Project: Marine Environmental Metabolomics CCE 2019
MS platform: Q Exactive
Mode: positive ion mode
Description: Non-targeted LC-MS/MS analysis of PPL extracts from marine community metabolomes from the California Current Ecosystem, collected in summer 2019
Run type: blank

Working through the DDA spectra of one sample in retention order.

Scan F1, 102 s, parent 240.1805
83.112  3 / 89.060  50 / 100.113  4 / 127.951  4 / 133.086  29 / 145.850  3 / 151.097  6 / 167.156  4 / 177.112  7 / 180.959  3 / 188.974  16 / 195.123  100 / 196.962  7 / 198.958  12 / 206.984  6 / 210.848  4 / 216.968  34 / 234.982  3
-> C10H26NO5+; most likely C10H22O5 as [M+NH4]+. No structure assigned. Class: Organooxygen compounds.
Peak assignments: 195.123 C8H19O5+ loss of C2H7N | 151.097 C6H15O4+ loss of C4H11NO | 89.060 C4H9O2+
Ranked candidates for C10H22O5 [M+NH4]+: 36% 3,6,9,12-Tetraoxatetradecan-1-ol, CCOCCOCCOCCOCCO | 3% 2-[2-[2-(1-ethoxyethoxy)ethoxy]ethoxy]ethanol, CCOC(C)OCCOCCOCCO | 61% none of these

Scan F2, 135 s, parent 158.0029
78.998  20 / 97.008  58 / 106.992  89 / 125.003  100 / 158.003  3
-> Unassigned.

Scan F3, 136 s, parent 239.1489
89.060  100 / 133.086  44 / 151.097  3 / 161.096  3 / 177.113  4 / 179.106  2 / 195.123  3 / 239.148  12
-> Ion formula C10H23O6+; adduct and structure open. Class: Organooxygen compounds. May be an in-source fragment.
Peak assignments: 239.148 C10H23O6+ (precursor) | 133.086 C6H13O3+ | 89.060 C4H9O2+

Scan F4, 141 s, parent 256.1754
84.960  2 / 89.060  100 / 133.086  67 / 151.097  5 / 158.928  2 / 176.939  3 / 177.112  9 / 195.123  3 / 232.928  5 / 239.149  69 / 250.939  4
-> [M+NH4]+ of C10H22O6: pentaethylene glycol, OCCOCCOCCOCCOCCO. Class: Organooxygen compounds.
Peak assignments: 239.149 C10H23O6+ loss of NH3 | 177.112 C8H17O4+ (*CCOCCOCCOCCO) | 151.097 C6H15O4+ (*OCCOCCOCCO) | 133.086 C6H13O3+ (*CCOCCOCCO) | 89.060 C4H9O2+ (*CCOCCO)
Ranked candidates for C10H22O6 [M+NH4]+: 91% pentaethylene glycol, OCCOCCOCCOCCOCCO | 9% none of these

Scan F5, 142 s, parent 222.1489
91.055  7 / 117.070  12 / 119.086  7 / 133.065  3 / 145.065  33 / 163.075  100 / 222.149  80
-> Ion formula C13H20NO2+; adduct and structure open.
Peak assignments: 222.149 C13H20NO2+ (precursor) | 163.075 C10H11O2+ loss of C3H9N | 145.065 C10H9O+ loss of C3H11NO | 119.086 C9H11+ | 117.070 C9H9+ | 91.055 C7H7+
